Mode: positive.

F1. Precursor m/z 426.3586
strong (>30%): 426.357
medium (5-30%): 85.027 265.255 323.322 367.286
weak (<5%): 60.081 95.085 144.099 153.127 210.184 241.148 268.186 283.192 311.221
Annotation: Ion formula probably C25H48NO4+. Likely class: Fatty Acyls. (p = 0.89). Observed at 2.4 min.
Annotated peaks: m/z 60.081 C3H10N+; m/z 85.027 C4H5O2+; m/z 95.085 C7H11+; m/z 153.127 C10H17O+; m/z 210.184 C13H24NO+; m/z 268.186 C15H26NO3+ loss of C10H22O; m/z 283.192 C16H27O4+ loss of C9H21N; m/z 311.221 C18H31O4+ loss of C7H17N; m/z 367.286 C22H39O4+ loss of C3H9N; m/z 426.357 precursor

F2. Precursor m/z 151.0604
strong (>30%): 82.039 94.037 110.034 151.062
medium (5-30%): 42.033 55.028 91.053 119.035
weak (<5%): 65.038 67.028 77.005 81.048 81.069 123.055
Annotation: Composition C6H7N4O+; not identified further. Likely class: Imidazopyrimidines. (p = 1.00). Observed at 2.4 min.
Annotated peaks: m/z 42.033 C2H4N+ loss of C4H3N3O; m/z 55.028 C2H3N2+ loss of C4H4N2O; m/z 82.039 C3H4N3+ loss of C3H3NO; m/z 110.034 C4H4N3O+ loss of C2H3N; m/z 119.035 C5H3N4+ loss of CH4O; m/z 151.062 precursor

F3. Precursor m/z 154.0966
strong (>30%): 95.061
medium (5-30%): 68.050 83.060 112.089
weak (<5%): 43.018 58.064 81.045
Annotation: Putatively N-Acetylhistamine (C7H11N3O, [M+H]+): CC(O)=NCCc1cnc[nH]1. Class: Carboxylic acids and derivatives. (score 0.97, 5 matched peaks). Observed at 2.4 min.
Annotated peaks: m/z 43.018 C2H3O+ loss of C5H9N3; m/z 68.050 C4H6N+ loss of C3H6N2O; m/z 83.060 C4H7N2+ (piece *Cc1cnc[nH]1); m/z 95.061 C5H7N2+ (piece *CCc1cnc[nH]1)

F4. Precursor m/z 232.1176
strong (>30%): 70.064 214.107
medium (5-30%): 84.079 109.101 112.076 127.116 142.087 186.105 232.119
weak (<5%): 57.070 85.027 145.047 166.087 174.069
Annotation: Composition C10H18NO5+; not identified further. (p = 1.00). Observed at 2.4 min.
Annotated peaks: m/z 57.070 C4H9+ loss of C6H9NO5; m/z 70.064 C4H8N+ loss of C6H10O5; m/z 84.079 C5H10N+ loss of C5H8O5; m/z 85.027 C4H5O2+ loss of C6H13NO3; m/z 109.101 C8H13+ loss of C2H5NO5; m/z 112.076 C6H10NO+ loss of C4H8O4; m/z 142.087 C7H12NO2+ loss of C3H6O3; m/z 166.087 C9H12NO2+ loss of CH6O3; m/z 214.107 C10H16NO4+ loss of H2O; m/z 232.119 precursor

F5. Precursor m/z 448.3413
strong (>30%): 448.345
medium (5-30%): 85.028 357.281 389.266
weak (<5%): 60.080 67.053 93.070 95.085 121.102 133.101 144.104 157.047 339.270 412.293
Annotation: Level 3: CAR 20:4 | C27H45NO4 | [M+H]+. Observed at 2.4 min.
Annotated peaks: m/z 60.080 C3H10N+; m/z 67.053 C5H7+; m/z 85.028 C4H5O2+; m/z 93.070 C7H9+; m/z 95.085 C7H11+; m/z 121.102 C9H13+; m/z 133.101 C10H13+; m/z 157.047 C7H9O4+; m/z 339.270 C24H35O+ loss of C3H11NO3; m/z 357.281 C24H37O2+ loss of C3H9NO2; m/z 389.266 C24H37O4+ loss of C3H9N; m/z 448.345 precursor

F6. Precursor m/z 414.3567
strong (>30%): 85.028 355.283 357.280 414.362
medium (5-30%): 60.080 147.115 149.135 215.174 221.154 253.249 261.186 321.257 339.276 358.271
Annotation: Level 3: CAR 17:0 | C24H47NO4 | [M+H]+. The spectrum gives chain length, not branching or attachment site. Observed at 2.4 min.
Annotated peaks: m/z 60.080 C3H10N+; m/z 85.028 C4H5O2+; m/z 147.115 C11H15+; m/z 221.154 C14H21O2+ loss of C10H27NO2; m/z 253.249 C17H33O+ loss of C7H15NO3; m/z 355.283 C21H39O4+ loss of C3H9N

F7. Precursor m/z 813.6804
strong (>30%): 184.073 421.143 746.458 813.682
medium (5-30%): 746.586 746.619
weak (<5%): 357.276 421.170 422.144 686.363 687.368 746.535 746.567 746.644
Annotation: Level 3: SM 42:2;O2 | C47H93N2O6P | [M+H]+. Sum composition; the individual chains are not resolved. Observed at 2.5 min.
Annotated peaks: m/z 746.619 C46H85NO4P+ loss of CH9NO2; m/z 746.644 C43H89NO6P+ loss of C4H5N; m/z 813.682 precursor

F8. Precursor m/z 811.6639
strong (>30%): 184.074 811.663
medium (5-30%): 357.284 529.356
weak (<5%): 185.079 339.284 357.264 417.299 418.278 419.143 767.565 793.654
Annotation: Level 3: SM 42:3;O2 | C47H91N2O6P | [M+H]+. Observed at 2.5 min.
Annotated peaks: m/z 793.654 C47H90N2O5P+ loss of H2O; m/z 811.663 precursor

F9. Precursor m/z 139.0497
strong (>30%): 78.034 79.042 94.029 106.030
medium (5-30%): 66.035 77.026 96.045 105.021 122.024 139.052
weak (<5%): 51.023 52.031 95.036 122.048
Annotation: C6H6N2O2, [M+H]+: Nicotinamide N-oxide or an isomer (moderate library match). NC(=O)c1ccc[n+]([O-])c1. Compound class: Organoheterocyclic compounds > Pyridines and derivatives. Observed at 2.5 min.
Annotated peaks: m/z 51.023 C4H3+ loss of C2H4N2O2; m/z 66.035 C4H4N+ loss of C2H3NO2; m/z 78.034 C5H4N+ loss of CH3NO2; m/z 94.029 C5H4NO+ loss of CH3NO; m/z 96.045 C5H6NO+ loss of HNCO; m/z 122.024 C6H4NO2+ loss of NH3

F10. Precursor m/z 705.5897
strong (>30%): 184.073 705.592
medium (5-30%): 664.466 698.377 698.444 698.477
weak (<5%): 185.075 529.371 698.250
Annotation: Level 3: SM 34:0;O2 | C39H81N2O6P | [M+H]+. Sum composition; the individual chains are not resolved. Observed at 2.5 min.
Annotated peaks: m/z 184.073 C5H15NO4P+; m/z 705.592 precursor

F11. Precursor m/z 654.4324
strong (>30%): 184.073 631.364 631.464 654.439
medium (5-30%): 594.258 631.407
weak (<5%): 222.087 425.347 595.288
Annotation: No annotation. Observed at 2.5 min.

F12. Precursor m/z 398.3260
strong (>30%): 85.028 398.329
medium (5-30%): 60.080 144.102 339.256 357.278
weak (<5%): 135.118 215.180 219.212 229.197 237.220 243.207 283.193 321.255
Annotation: acylcarnitine; CAR 16:1; C23H43NO4; [M+H]+. Observed at 2.5 min.
Annotated peaks: m/z 60.080 C3H10N+; m/z 85.028 C4H5O2+; m/z 144.102 C7H14NO2+; m/z 215.180 C16H23+ loss of C7H21NO4; m/z 398.329 precursor

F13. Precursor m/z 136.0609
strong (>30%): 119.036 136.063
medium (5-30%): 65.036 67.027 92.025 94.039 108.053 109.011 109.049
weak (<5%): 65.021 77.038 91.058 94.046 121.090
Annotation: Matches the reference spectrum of Adenine. Formula C5H5N5, ion [M+H]+, structure Nc1ncnc2[nH]cnc12. Stereochemistry is not determined. (Imidazopyrimidines). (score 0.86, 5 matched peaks). Observed at 2.6 min.
Annotated peaks: m/z 67.027 C3H3N2+ loss of C2H3N3; m/z 92.025 C4H2N3+ loss of CH4N2; m/z 94.039 C4H4N3+ loss of CH2N2; m/z 109.049 C4H5N4+ loss of HCN; m/z 119.036 C5H3N4+ loss of NH3; m/z 136.063 precursor

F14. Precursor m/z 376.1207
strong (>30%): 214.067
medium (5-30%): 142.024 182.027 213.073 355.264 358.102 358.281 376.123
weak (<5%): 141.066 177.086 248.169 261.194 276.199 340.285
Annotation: Unassigned. Observed at 2.6 min.

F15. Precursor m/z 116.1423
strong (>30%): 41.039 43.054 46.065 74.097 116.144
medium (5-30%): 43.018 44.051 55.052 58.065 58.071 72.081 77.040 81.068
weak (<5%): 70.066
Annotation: C7H18N+; most likely C7H17N as [M+H]+. No structure assigned. Likely class: Organonitrogen compounds. (p = 0.90). Observed at 2.6 min.
Structure candidates for C7H17N [M+H]+, most likely first: N,N-diethylpropan-2-amine, CCN(CC)C(C)C 0.22; CCCN(CC)CC 0.11; something else 0.67
Annotated peaks: m/z 41.039 C3H5+ loss of C4H13N; m/z 43.054 C3H7+ loss of C4H11N; m/z 44.051 C2H6N+ loss of C5H12; m/z 46.065 C2H8N+ loss of C5H10; m/z 55.052 C4H7+ loss of C3H11N; m/z 58.065 C3H8N+ loss of C4H10; m/z 72.081 C4H10N+ loss of C3H8; m/z 74.097 C4H12N+ loss of C3H6; m/z 116.144 precursor

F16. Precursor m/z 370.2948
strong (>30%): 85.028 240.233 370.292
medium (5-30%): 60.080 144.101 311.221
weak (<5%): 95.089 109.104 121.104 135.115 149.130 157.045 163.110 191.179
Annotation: Lipid: CAR 14:1 (C21H39NO4, [M+H]+). Double-bond position and branching are not determined. Observed at 2.6 min.
Annotated peaks: m/z 60.080 C3H10N+; m/z 85.028 C4H5O2+; m/z 144.101 C7H14NO2+; m/z 240.233 C15H30NO+ loss of C6H10O3; m/z 311.221 C18H31O4+ loss of C3H9N; m/z 370.292 precursor

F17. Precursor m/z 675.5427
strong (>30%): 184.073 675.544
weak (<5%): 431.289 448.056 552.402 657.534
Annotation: SM 32:1;O2, C37H75N2O6P, [M+H]+; sphingomyelin by its class-specific fragments. Sum composition; the individual chains are not resolved. Observed at 2.6 min.

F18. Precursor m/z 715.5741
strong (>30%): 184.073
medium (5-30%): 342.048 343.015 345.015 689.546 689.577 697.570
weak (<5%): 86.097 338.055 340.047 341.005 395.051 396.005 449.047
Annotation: sphingomyelin; SM 35:2;O2; C40H79N2O6P; [M+H]+. Sum composition; the individual chains are not resolved. Observed at 2.6 min.

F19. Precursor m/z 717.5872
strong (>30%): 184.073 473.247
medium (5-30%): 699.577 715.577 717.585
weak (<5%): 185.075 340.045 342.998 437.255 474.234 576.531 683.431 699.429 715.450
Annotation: Lipid: SM 35:1;O2 (C40H81N2O6P, [M+H]+). Only the total of carbons and double bonds is known. Observed at 2.6 min.
Annotated peaks: m/z 699.577 C40H80N2O5P+ loss of H2O; m/z 717.585 precursor

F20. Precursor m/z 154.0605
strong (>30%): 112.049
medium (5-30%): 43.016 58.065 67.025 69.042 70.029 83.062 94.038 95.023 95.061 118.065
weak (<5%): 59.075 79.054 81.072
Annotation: C6H8N3O2+; most likely C6H7N3O2 as [M+H]+. No structure assigned. (p = 0.95). Observed at 2.6 min.
Structure candidates for C6H7N3O2 [M+H]+, most likely first: N-(2-oxo-1H-pyrimidin-6-yl)acetamide, CC(=O)Nc1ccnc(=O)[nH]1 0.37; something else 0.63
Annotated peaks: m/z 58.065 C3H8N+ loss of C3N2O2; m/z 70.029 C3H4NO+ loss of C3H4N2O; m/z 94.038 C4H4N3+ loss of C2H4O2; m/z 95.023 C4H3N2O+ loss of C2H5NO; m/z 95.061 C5H7N2+ loss of CHNO2; m/z 112.049 C4H6N3O+ loss of C2H2O

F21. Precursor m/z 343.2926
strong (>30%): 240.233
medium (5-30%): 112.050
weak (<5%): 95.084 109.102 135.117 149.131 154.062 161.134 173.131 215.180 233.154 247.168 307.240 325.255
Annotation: Composition C19H39N2O3+; not identified further. Likely class: Carboxylic acids and derivatives. (p = 0.90). Observed at 2.6 min.
Annotated peaks: m/z 240.233 C15H30NO+ loss of C4H9NO2

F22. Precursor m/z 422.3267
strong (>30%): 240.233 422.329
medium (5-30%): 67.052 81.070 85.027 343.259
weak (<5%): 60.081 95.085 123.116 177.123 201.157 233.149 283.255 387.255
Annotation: CAR 18:3, C25H43NO4, [M+H]+; acylcarnitine by its class-specific fragments. Observed at 2.6 min.
Annotated peaks: m/z 60.081 C3H10N+; m/z 67.052 C5H7+; m/z 81.070 C6H9+; m/z 85.027 C4H5O2+; m/z 95.085 C7H11+; m/z 123.116 C9H15+; m/z 240.233 C15H30NO+ loss of C10H14O3; m/z 343.259 C23H35O2+ loss of C2H9NO2; m/z 422.329 precursor

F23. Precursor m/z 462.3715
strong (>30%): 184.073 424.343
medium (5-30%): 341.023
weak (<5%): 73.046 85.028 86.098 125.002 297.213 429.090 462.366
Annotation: Composition C25H53NO4P+; not identified further. (p = 0.98). Observed at 2.6 min.

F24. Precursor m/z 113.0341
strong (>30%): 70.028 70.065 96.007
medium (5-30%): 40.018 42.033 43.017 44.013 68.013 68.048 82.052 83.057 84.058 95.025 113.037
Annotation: Composition C4H5N2O2+; not identified further. Likely class: Diazines. (p = 1.00). Observed at 2.6 min.
Annotated peaks: m/z 40.018 C2H2N+ loss of C2H3NO2; m/z 42.033 C2H4N+ loss of C2HNO2; m/z 43.017 C2H3O+ loss of C2H2N2O; m/z 44.013 CH2NO+ loss of C3H3NO; m/z 68.013 C3H2NO+ loss of CH3NO; m/z 70.028 C3H4NO+ loss of HNCO; m/z 95.025 C4H3N2O+ loss of H2O; m/z 96.007 C4H2NO2+ loss of NH3

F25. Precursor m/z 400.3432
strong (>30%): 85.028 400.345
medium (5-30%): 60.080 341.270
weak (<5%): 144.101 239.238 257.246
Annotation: Composition C23H46NO4+; not identified further. Likely class: Fatty Acyls. (p = 1.00). Observed at 2.6 min.
Annotated peaks: m/z 60.080 C3H10N+; m/z 85.028 C4H5O2+; m/z 239.238 C16H31O+ loss of C7H15NO3; m/z 341.270 C20H37O4+ loss of C3H9N; m/z 400.345 precursor

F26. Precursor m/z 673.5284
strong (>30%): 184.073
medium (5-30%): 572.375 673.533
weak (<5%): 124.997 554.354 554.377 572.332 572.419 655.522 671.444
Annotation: SM 32:2;O2, C37H73N2O6P, [M+H]+; sphingomyelin by its class-specific fragments. Sum composition; the individual chains are not resolved. Observed at 2.7 min.

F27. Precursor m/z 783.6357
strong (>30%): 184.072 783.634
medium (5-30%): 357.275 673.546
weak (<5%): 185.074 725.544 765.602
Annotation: Fragments are those of a sphingomyelin. Mass fits SM 40:3;O2, C45H87N2O6P, as [M+H]+. Sum composition; the individual chains are not resolved. Observed at 2.7 min.
Annotated peaks: m/z 184.072 C5H15NO4P+; m/z 673.546 C39H78O6P+ loss of C6H10N2; m/z 783.634 precursor

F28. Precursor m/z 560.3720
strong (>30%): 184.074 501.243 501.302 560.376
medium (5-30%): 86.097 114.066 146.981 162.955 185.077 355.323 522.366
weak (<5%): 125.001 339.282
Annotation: Composition C27H56NNaO7P+; not identified further. Likely class: Glycerophospholipids. This ion alone may not settle the call. (p = 0.96). Observed at 2.7 min.
Annotated peaks: m/z 86.097 C5H12N+; m/z 146.981 C2H5NaO4P+

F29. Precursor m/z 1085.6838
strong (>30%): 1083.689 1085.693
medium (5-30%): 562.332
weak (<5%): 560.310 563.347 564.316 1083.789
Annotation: Unassigned. Observed at 2.7 min.

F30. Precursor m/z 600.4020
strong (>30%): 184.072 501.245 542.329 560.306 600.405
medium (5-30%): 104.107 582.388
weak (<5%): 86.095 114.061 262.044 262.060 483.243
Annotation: lysophosphatidylcholine; LPC 24:4; C32H58NO7P; [M+H]+. Observed at 2.7 min.
Annotated peaks: m/z 104.107 C5H14NO+; m/z 184.072 C5H15NO4P+; m/z 262.044 C9H13NO6P+; m/z 262.060 C13H13NO3P+; m/z 582.388 C32H57NO6P+ loss of H2O; m/z 600.405 precursor

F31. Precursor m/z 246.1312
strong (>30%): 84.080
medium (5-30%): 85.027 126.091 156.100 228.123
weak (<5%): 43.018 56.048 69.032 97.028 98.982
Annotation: Composition C11H20NO5+; not identified further. (p = 0.99). Observed at 2.8 min.
Annotated peaks: m/z 84.080 C5H10N+ loss of C6H10O5; m/z 85.027 C4H5O2+ loss of C7H15NO3; m/z 97.028 C5H5O2+ loss of C6H15NO3; m/z 126.091 C7H12NO+ loss of C4H8O4; m/z 156.100 C8H14NO2+ loss of C3H6O3; m/z 228.123 C11H18NO4+ loss of H2O

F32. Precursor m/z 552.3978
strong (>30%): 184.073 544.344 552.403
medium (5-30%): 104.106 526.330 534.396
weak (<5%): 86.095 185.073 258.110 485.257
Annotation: Fragments are those of a lysophosphatidylcholine. Mass fits LPC 20:0, C28H58NO7P, as [M+H]+. Branching and the place of the chain on the backbone are not determined. Observed at 2.8 min.
Annotated peaks: m/z 104.106 C5H14NO+; m/z 534.396 C28H57NO6P+ loss of H2O; m/z 552.403 precursor

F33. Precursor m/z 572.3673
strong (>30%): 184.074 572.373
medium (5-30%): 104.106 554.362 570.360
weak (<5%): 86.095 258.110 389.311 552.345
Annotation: Level 3: LPC 22:4 | C30H54NO7P | [M+H]+. Double-bond position and branching are not determined. Observed at 2.8 min.
Annotated peaks: m/z 104.106 C5H14NO+; m/z 554.362 C30H53NO6P+ loss of H2O; m/z 572.373 precursor

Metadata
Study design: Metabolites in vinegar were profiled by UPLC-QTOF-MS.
Preparation in this study: UPLC-QTOF-MS of vinegar, positive mode.
This injection: run type: pooled QC; method: positive mode UPLC-QTOF
Dataset: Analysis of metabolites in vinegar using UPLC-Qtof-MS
Tags: vinegar
